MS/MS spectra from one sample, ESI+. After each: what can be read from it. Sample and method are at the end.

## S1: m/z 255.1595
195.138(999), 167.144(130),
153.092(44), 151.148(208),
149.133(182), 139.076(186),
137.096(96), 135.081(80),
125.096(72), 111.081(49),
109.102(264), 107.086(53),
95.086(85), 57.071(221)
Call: Likely formula C14H22O4 ([M+H]+, ion C14H23O4+). tR 583 s.
Peak assignments: 57.071 = C4H9+; 95.086 = C7H11+; 107.086 = C8H11+; 109.102 = C8H13+; 111.081 = C7H11O+; 125.096 = C8H13O+; 135.081 = C9H11O+; 137.096 = C9H13O+; 139.076 = C8H11O2+; 149.133 = C11H17+; 151.148 = C11H19+; 153.092 = C9H13O2+; 167.144 = C11H19O+; 195.138 = C12H19O2+

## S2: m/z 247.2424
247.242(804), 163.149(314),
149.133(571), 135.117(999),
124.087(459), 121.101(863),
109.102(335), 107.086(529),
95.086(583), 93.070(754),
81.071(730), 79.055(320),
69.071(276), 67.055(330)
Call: Composition C18H31+; not identified further. tR 754 s.
Peak assignments: 67.055 = C5H7+; 69.071 = C5H9+; 79.055 = C6H7+; 81.071 = C6H9+; 93.070 = C7H9+; 95.086 = C7H11+; 107.086 = C8H11+; 109.102 = C8H13+; 121.101 = C9H13+; 135.117 = C10H15+; 149.133 = C11H17+; 163.149 = C12H19+; 247.242 = precursor

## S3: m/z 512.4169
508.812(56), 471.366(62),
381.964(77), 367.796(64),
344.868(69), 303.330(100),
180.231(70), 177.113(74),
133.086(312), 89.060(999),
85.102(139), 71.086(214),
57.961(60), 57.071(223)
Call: Likely formula C26H54O8 ([M+NH4]+, ion C26H58NO8+). tR 725 s.
Peak assignments: 57.071 = C4H9+; 71.086 = C5H11+; 85.102 = C6H13+; 89.060 = C4H9O2+; 133.086 = C6H13O3+; 177.113 = C8H17O4+
Ranked candidates for C26H54O8 [M+NH4]+: Dodecylheptaglycol, CCCCCCCCCCCCOCCOCCOCCOCCOCCOCCOCCO 52%; something else 48%

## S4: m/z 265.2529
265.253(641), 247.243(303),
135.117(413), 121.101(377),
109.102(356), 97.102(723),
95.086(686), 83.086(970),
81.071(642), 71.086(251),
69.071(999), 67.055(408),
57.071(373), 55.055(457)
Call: Likely formula C18H34O2 ([M+H-H2O]+, ion C18H33O+). tR 755 s.
Peak assignments: 55.055 = C4H7+; 57.071 = C4H9+; 67.055 = C5H7+; 69.071 = C5H9+; 71.086 = C5H11+; 81.071 = C6H9+; 83.086 = C6H11+; 95.086 = C7H11+; 97.102 = C7H13+; 109.102 = C8H13+; 121.101 = C9H13+; 135.117 = C10H15+; 247.243 = C18H31+; 265.253 = precursor

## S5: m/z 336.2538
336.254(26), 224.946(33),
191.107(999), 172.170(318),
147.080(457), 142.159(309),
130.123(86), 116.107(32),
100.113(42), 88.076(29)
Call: Composition C20H34NO3+; not identified further. tR 508 s.
Peak assignments: 100.113 = C6H14N+; 130.123 = C7H16NO+; 142.159 = C9H20N+; 147.080 = C10H11O+; 172.170 = C10H22NO+; 191.107 = C12H15O2+; 336.254 = precursor

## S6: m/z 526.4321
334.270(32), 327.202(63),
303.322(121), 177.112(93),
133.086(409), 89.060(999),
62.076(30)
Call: Likely formula C27H56O8 ([M+NH4]+, ion C27H60NO8+). tR 736 s.
Peak assignments: 327.202 = C14H31O8+
Ranked candidates for C27H56O8 [M+NH4]+: CCCCCCCCCCCCCOCCOCCOCCOCCOCCOCCOCCO 19%; CCCCCCCCCCCC(C)OCCOCCOCCOCCOCCOCCOCCO (in silico) 10%; something else 71%

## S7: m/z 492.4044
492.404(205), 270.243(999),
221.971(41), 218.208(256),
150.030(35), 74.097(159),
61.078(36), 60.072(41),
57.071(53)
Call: Likely formula C28H55NO4 ([M+Na]+, ion C28H55NNaO4+). Another ion of the same compound would help confirm this. tR 849 s.
Peak assignments: 57.071 = C4H9+; 74.097 = C4H12N+; 270.243 = C16H32NO2+; 492.404 = precursor

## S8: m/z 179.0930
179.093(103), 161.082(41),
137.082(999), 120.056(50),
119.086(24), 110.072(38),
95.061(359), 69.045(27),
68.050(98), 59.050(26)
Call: Composition C8H11N4O+; not identified further. tR 981 s.
Peak assignments: 68.050 = C4H6N+; 95.061 = C5H7N2+; 120.056 = C6H6N3+; 137.082 = C6H9N4+; 161.082 = C8H9N4+; 179.093 = precursor

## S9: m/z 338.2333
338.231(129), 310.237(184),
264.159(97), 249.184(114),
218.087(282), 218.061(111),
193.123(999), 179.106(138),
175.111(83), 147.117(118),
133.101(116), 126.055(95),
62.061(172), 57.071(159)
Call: Composition C19H32NO4+; not identified further. tR 642 s.
Peak assignments: 57.071 = C4H9+; 62.061 = C2H8NO+; 126.055 = C6H8NO2+; 133.101 = C10H13+; 147.117 = C11H15+; 179.106 = C11H15O2+; 193.123 = C12H17O2+; 338.231 = precursor

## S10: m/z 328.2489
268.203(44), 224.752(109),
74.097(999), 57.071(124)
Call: Composition C18H34NO4+; not identified further. tR 578 s.
Peak assignments: 57.071 = C4H9+; 74.097 = C4H12N+

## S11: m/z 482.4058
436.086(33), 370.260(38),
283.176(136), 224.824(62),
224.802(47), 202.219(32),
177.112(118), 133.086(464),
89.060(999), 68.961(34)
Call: Likely formula C25H52O7 ([M+NH4]+, ion C25H56NO7+). Class: Organooxygen compounds. tR 737 s.
Peak assignments: 283.176 = C12H27O7+
Ranked candidates for C25H52O7 [M+NH4]+: CCCCCCCCCCCCCOCCOCCOCCOCCOCCOCCO 28%; CCCCCCCCCCCC(C)OCCOCCOCCOCCOCCOCCO (in silico) 6%; something else 66%

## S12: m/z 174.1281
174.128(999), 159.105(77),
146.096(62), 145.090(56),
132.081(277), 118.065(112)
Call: Likely formula C12H15N ([M+H]+, ion C12H16N+). tR 740 s.
Peak assignments: 118.065 = C8H8N+; 132.081 = C9H10N+; 145.090 = C10H11N+•; 146.096 = C10H12N+; 159.105 = C11H13N+•; 174.128 = precursor
Ranked candidates for C12H15N [M+H]+: 2,2,4-Trimethyl-1,2-dihydroquinoline, CC1=CC(C)(C)Nc2ccccc21 47%; something else 53%

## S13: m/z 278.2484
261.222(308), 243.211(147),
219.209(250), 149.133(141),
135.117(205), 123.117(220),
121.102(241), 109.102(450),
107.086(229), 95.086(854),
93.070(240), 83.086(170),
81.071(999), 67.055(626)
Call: Composition C18H32NO+; not identified further. tR 667 s.
Peak assignments: 67.055 = C5H7+; 81.071 = C6H9+; 83.086 = C6H11+; 93.070 = C7H9+; 95.086 = C7H11+; 107.086 = C8H11+; 109.102 = C8H13+; 121.102 = C9H13+; 123.117 = C9H15+; 135.117 = C10H15+; 149.133 = C11H17+; 243.211 = C18H27+; 261.222 = C18H29O+

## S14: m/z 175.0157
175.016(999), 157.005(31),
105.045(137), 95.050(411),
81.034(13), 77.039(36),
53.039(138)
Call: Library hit: Phenylphosphoric acid; C6H7O4P; [M+H]+; O=P(O)(O)Oc1ccccc1. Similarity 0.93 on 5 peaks. tR 647 s.
Peak assignments: 53.039 = C4H5+; 77.039 = C6H5+ phenyl; 95.050 = C6H7O+; 157.005 = C6H6O3P+; 175.016 = precursor

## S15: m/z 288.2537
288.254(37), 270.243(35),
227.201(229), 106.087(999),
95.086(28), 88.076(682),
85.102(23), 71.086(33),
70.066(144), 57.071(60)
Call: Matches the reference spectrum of Lauryl diethanolamide. Formula C16H33NO3, ion [M+H]+, structure CCCCCCCCCCCC(=O)N(CCO)CCO. Chain isomers are possible. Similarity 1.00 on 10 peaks. tR 654 s.
Peak assignments: 57.071 = C4H9+; 70.066 = C4H8N+; 71.086 = C5H11+; 85.102 = C6H13+; 88.076 = C4H10NO+; 95.086 = C7H11+; 106.087 = C4H12NO2+; 227.201 = C14H27O2+; 270.243 = C16H32NO2+; 288.254 = precursor

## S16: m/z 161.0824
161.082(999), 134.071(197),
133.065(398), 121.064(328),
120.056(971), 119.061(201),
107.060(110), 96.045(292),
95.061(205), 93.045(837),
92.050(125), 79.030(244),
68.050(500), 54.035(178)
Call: Composition C8H9N4+; not identified further. tR 971 s.
Peak assignments: 54.035 = C3H4N+; 68.050 = C4H6N+; 79.030 = C4H3N2+; 92.050 = C6H6N+; 93.045 = C5H5N2+; 95.061 = C5H7N2+; 107.060 = C6H7N2+; 119.061 = C7H7N2+; 120.056 = C6H6N3+; 121.064 = C6H7N3+•; 161.082 = precursor

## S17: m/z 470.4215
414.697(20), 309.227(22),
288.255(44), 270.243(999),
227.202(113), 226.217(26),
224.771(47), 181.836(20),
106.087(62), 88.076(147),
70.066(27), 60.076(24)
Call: Composition C28H56NO4+; not identified further. Class: Fatty Acyls. tR 849 s.
Peak assignments: 88.076 = C4H10NO+; 106.087 = C4H12NO2+; 227.202 = C14H27O2+; 270.243 = C16H32NO2+; 288.255 = C16H34NO3+

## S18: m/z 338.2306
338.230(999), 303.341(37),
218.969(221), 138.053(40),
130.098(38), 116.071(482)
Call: Likely formula C17H33NO4 ([M+Na]+, ion C17H33NNaO4+). Another ion of the same compound would help confirm this. tR 693 s.
Peak assignments: 116.071 = C5H10NO2+; 138.053 = C5H9NNaO2+; 338.230 = precursor

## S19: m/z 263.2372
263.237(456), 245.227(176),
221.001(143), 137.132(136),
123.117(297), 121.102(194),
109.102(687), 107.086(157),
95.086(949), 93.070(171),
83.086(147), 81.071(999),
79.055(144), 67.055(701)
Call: Composition C18H31O+; not identified further. Class: Fatty Acyls. tR 739 s.
Peak assignments: 67.055 = C5H7+; 79.055 = C6H7+; 81.071 = C6H9+; 83.086 = C6H11+; 93.070 = C7H9+; 95.086 = C7H11+; 107.086 = C8H11+; 109.102 = C8H13+; 121.102 = C9H13+; 123.117 = C9H15+; 137.132 = C10H17+; 245.227 = C18H29+; 263.237 = precursor

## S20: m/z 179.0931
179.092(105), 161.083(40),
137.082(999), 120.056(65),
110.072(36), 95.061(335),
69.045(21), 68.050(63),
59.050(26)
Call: Composition C8H11N4O+; not identified further. tR 1018 s.
Peak assignments: 68.050 = C4H6N+; 95.061 = C5H7N2+; 120.056 = C6H6N3+; 137.082 = C6H9N4+; 179.092 = precursor

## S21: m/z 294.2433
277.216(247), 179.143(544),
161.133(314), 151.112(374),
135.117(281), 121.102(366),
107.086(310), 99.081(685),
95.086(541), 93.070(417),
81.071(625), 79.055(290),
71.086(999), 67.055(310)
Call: Composition C18H32NO2+; not identified further. tR 677 s.
Peak assignments: 67.055 = C5H7+; 71.086 = C5H11+; 79.055 = C6H7+; 81.071 = C6H9+; 93.070 = C7H9+; 95.086 = C7H11+; 99.081 = C6H11O+; 107.086 = C8H11+; 121.102 = C9H13+; 135.117 = C10H15+; 151.112 = C10H15O+; 161.133 = C12H17+; 179.143 = C12H19O+

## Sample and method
Acquired on: Q Exactive HF
Study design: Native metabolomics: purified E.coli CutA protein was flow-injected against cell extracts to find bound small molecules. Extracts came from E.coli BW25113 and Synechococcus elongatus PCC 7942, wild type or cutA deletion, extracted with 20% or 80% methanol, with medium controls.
Treatment: CutA protein flow injection
Extract: 80% methanol
Run type: medium control
Medium: BG11
Data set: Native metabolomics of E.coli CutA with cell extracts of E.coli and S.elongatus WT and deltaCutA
Keywords: CutA, native metabolomics
Repository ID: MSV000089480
